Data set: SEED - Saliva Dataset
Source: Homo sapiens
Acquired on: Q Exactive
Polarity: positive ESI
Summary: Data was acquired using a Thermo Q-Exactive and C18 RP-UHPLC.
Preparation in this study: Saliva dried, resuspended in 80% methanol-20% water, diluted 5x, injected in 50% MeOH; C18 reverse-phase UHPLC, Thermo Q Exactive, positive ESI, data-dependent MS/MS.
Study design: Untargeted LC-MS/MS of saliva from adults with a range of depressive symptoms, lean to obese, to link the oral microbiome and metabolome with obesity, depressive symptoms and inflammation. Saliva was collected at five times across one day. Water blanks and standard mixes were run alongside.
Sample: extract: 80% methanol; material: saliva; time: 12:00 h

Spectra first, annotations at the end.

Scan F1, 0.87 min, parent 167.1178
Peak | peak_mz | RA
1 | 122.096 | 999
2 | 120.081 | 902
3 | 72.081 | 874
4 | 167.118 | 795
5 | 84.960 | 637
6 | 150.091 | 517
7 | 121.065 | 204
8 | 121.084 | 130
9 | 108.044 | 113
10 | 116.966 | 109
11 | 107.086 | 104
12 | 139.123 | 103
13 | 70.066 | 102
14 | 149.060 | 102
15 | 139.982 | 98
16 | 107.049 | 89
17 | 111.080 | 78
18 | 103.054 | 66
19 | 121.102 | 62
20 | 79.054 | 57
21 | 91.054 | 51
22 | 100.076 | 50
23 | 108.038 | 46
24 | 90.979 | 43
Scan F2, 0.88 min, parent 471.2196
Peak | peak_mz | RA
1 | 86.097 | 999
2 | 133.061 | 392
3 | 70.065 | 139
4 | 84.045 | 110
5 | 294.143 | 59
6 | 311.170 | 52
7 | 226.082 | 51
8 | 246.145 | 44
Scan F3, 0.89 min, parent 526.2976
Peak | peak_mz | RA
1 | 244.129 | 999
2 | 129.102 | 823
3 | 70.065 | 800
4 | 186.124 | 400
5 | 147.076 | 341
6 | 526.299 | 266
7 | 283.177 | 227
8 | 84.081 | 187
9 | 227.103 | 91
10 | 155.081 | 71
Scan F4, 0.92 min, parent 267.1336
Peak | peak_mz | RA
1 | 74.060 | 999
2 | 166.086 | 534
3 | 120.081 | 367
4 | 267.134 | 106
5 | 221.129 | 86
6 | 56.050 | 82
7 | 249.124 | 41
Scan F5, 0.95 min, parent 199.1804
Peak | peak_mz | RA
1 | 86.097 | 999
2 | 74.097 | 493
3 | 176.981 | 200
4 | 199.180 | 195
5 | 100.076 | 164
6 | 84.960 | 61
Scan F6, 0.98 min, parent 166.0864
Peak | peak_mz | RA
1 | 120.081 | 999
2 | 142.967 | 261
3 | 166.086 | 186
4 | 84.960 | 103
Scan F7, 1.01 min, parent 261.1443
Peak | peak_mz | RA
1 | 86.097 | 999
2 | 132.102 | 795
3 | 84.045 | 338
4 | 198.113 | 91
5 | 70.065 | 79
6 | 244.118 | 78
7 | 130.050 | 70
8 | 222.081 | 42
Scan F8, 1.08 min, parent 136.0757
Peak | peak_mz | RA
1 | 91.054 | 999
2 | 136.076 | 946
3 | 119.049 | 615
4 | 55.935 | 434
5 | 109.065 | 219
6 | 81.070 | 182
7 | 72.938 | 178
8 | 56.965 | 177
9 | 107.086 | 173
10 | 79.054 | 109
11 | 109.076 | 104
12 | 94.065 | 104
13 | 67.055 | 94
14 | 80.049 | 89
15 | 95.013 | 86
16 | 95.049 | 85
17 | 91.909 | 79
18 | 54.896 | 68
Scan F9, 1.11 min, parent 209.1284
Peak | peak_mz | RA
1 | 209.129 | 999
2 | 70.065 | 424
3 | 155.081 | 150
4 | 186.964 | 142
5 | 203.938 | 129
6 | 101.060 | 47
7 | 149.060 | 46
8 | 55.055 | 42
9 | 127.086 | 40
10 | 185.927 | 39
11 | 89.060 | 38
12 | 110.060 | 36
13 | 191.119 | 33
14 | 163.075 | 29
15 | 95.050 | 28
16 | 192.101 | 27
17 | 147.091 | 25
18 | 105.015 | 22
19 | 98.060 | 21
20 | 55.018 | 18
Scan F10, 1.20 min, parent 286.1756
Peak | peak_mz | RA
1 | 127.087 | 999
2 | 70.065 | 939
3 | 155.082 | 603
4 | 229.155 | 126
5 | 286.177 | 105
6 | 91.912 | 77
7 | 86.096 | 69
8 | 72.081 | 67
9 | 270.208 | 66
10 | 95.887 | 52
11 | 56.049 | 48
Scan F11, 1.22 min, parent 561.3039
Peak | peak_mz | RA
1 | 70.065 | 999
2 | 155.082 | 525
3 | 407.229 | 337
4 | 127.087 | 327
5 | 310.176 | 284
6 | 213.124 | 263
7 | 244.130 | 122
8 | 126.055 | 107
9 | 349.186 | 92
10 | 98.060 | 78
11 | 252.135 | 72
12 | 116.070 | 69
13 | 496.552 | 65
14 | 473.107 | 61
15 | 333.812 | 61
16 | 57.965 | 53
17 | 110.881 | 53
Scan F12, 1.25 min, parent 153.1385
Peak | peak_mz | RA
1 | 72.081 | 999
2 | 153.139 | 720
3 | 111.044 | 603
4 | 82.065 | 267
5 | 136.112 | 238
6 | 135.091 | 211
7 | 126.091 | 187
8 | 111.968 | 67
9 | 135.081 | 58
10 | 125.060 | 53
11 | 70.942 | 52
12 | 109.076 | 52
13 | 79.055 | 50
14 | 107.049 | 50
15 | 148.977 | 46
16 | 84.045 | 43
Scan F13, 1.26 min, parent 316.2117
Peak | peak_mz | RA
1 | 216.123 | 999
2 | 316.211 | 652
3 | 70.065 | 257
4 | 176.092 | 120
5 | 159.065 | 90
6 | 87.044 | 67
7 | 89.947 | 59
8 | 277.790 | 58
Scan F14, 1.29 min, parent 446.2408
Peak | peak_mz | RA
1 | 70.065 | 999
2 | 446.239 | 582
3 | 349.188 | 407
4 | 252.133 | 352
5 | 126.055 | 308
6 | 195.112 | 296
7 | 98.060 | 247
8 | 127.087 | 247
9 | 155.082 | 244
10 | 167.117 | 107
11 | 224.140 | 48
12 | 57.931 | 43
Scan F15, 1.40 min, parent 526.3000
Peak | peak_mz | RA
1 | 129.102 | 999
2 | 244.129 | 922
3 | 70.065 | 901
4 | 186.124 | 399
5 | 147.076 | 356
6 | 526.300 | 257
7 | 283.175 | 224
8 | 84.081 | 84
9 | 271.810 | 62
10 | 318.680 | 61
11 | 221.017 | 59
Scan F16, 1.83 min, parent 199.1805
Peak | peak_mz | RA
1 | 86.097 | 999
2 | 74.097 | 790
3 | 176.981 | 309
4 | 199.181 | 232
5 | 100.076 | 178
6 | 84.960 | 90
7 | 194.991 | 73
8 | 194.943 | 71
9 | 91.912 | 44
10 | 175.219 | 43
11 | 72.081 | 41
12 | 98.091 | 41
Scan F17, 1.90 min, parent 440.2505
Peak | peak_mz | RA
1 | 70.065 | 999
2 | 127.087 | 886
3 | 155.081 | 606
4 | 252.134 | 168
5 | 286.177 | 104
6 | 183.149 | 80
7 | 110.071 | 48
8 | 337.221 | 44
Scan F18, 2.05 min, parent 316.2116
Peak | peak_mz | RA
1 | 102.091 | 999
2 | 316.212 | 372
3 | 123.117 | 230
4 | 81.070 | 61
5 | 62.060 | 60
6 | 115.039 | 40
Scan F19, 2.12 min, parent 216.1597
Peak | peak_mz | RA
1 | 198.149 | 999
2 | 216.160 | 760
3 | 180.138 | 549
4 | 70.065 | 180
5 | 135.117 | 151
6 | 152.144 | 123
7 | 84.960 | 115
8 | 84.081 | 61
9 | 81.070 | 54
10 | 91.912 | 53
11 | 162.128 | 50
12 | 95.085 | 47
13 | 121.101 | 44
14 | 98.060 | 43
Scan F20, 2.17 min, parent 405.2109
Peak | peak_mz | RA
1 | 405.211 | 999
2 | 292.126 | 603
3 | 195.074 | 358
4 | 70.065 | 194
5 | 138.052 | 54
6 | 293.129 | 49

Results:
F1 (167.1178): The ion is C9H15N2O+.
Chance of each structure for C9H14N2O [M+H]+: 12% NCCCCn1cccc1C=O (in silico) | 4% NCCCCc1ccc(C=O)[nH]1 (in silico) | 84% not listed
F2 (471.2196): Assigned ions: 133.061 C4H9N2O3+, 86.097 C5H12N+, 84.045 C4H6NO+, 70.065 C4H8N+. Ion C19H31N6O8+, likely [M+H]+ of C19H30N6O8; structure open. Class: Polypeptides. (p = 0.98).
Chance of each structure for C19H30N6O8 [M+H]+: 20% CC(C)CC(NC(=O)C(CC(N)=O)NC(=O)C1CCC(=O)N1)C(=O)NC(CC(N)=O)C(=O)O (in silico) | 80% not listed
F3 (526.2976): Main product ions: 244.129 C10H18N3O4+, 186.124 C8H16N3O2+, 129.102 C6H13N2O+, 70.065 C4H8N+. The ion is C23H40N7O7+. Class: Polypeptides. (p = 1.00)
F4 (267.1336): [M+H]+ of H-Thr-Phe-OH (C13H18N2O4); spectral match. c1cccc(CC(NC(=O)C(N)C(C)O)C(=O)O)c1. (Carboxylic acids and derivatives)
F5 (199.1804): The ion is C11H23N2O+. (p = 0.98)
F6 (166.0864): The ion is C9H12NO2+. Class: Carboxylic acids and derivatives.
F7 (261.1443): Level 2: gamma-Glutamylleucine | C11H20N2O5 | [M+H]+ | C(N)(CCC(O)=NC(CC(C)C)C(=O)O)C(=O)O Isomers are not excluded. Class: Organic acids and derivatives > Carboxylic acids and derivatives.
F8 (136.0757): The ion is C8H10NO+.
F9 (209.1284): Fragments: 155.081 C7H11N2O2+, 149.060 C9H9O2+, 101.060 C5H9O2+, 70.065 C4H8N+. The ion is C11H17N2O2+. (p = 0.95)
F10 (286.1756): Ion C13H24N3O4+, likely [M+H]+ of C13H23N3O4; structure open. (p = 0.98).
Chance of each structure for C13H23N3O4 [M+H]+: 16% Gly-Pro-Ile, CCC(C)C(NC(=O)C1CCCN1C(=O)CN)C(=O)O | 10% Gly-Pro-Leu, CC(C)CC(NC(=O)C1CCCN1C(=O)CN)C(=O)O | 74% not listed
F11 (561.3039): Main product ions: 407.229 C20H31N4O5+, 310.176 C15H24N3O4+, 213.124 C10H17N2O3+, 155.082 C7H11N2O2+, 127.087 C6H11N2O+, 70.065 C4H8N+. Ion C27H41N6O7+, likely [M+H]+ of C27H40N6O7; structure open. Class: Polypeptides. (p = 0.98).
Chance of each structure for C27H40N6O7 [M+H]+: 30% NCC(=O)N1CCCC1C(=O)N1CCCC1C(=O)N1CCCC1C(=O)N1CCCC1C(=O)N1CCCC1C(=O)O | 3% O=C(NCC(=O)N1CCCC1C(=O)N1CCCC1C(=O)N1CCCC1C(=O)N1CCCC1C(=O)O)C1CCCN1 (in silico) | 67% not listed
F12 (153.1385): Peaks explained: 136.112 C9H14N+, 109.076 C6H9N2+, 82.065 C5H8N+, 79.055 C6H7+, 72.081 C4H10N+. The ion is C9H17N2+. (p = 0.99)
F13 (316.2117): Fragment formulas: 216.123 C10H18NO4+, 176.092 C7H14NO4+, 159.065 C7H11O4+, 87.044 C4H7O2+, 70.065 C4H8N+. Ion C16H30NO5+, likely [M+H]+ of C16H29NO5; structure open. (p = 0.76).
Chance of each structure for C16H29NO5 [M+H]+: 10% C=C(CC(=O)OC)OOCCN1C(C)(C)CC(O)CC1(C)C | 5% COC(=O)CCC(=O)OCCN1C(C)(C)CC(O)CC1(C)C | 85% not listed
F14 (446.2408): Ion C22H32N5O5+, likely [M+H]+ of C22H31N5O5; structure open. Class: Carboxylic acids and derivatives.
Chance of each structure for C22H31N5O5 [M+H]+: 20% O=C1NCC(=O)N2CCCC2C(=O)N2CCCC2C(=O)N2CCCC2C(=O)N2CCCC12 (in silico) | 80% not listed
F15 (526.3000): Main product ions: 244.129 C10H18N3O4+, 129.102 C6H13N2O+, 70.065 C4H8N+. Ion C23H40N7O7+, likely [M+H]+ of C23H39N7O7; structure open. Class: Polypeptides. (p = 1.00).
Chance of each structure for C23H39N7O7 [M+H]+: 17% NCCCCC(NC(=O)CNC(=O)C1CCCN1)C(=O)N1CCCC1C(=O)NC(CCC(N)=O)C(=O)O (in silico) | 3% NCCCCC(NC(=O)C1CCCN1C(=O)CN)C(=O)N1CCCC1C(=O)NC(CCC(N)=O)C(=O)O (in silico) | 80% not listed
F16 (199.1805): Assigned ions: 100.076 C5H10NO+, 86.097 C5H12N+, 74.097 C4H12N+, 72.081 C4H10N+. The ion is C11H23N2O+. (p = 0.98)
F17 (440.2505): Main product ions: 286.177 C13H24N3O4+, 252.134 C12H18N3O3+, 183.149 C10H19N2O+, 155.081 C7H11N2O2+, 127.087 C6H11N2O+, 70.065 C4H8N+. Ion C20H34N5O6+, likely [M+H]+ of C20H33N5O6; structure open. Class: Polypeptides. (p = 1.00).
Chance of each structure for C20H33N5O6 [M+H]+: 8% CCC(C)C(NC(=O)C1CCCN1C(=O)C1CCCN1C(=O)CN)C(=O)NCC(=O)O (in silico) | 4% CC(C)CC(NC(=O)C1CCCN1C(=O)C1CCCN1C(=O)CN)C(=O)NCC(=O)O (in silico) | 88% not listed
F18 (316.2116): Fragments: 123.117 C9H15+, 102.091 C5H12NO+. Ion C16H30NO5+, likely [M+H]+ of C16H29NO5; structure open. Class: Fatty Acyls. (p = 0.91).
Chance of each structure for C16H29NO5 [M+H]+: 11% COC(=O)CCC(=O)OCCN1C(C)(C)CC(O)CC1(C)C | 3% CC1(C)CC(OC(=O)CCCC(=O)O)CC(C)(C)N1CCO (in silico) | 3% COC(=O)CCC(=O)OC1CC(C)(C)N(CCO)C(C)(C)C1 (in silico) | 83% not listed
F19 (216.1597): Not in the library, but it fragments like swainsonine (OC1CN2CCCC(O)C2C1O) offset by +42.0470 = +C3H6. (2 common, 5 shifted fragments) Formula C11H21NO3, [M+H]+. Treat the relationship as a lead only.
F20 (405.2109): Ion C18H30N4NaO5+, likely [M+Na]+ of C18H30N4O5; structure open. Class: Polypeptides.
Chance of each structure for C18H30N4O5 [M+Na]+: 9% CC(C)CC(NC(=O)C1CCCN1C(=O)C1CCCN1C(=O)CN)C(=O)O (in silico) | 7% CCC(C)C(NC(=O)C1CCCN1C(=O)C1CCCN1C(=O)CN)C(=O)O (in silico) | 84% not listed
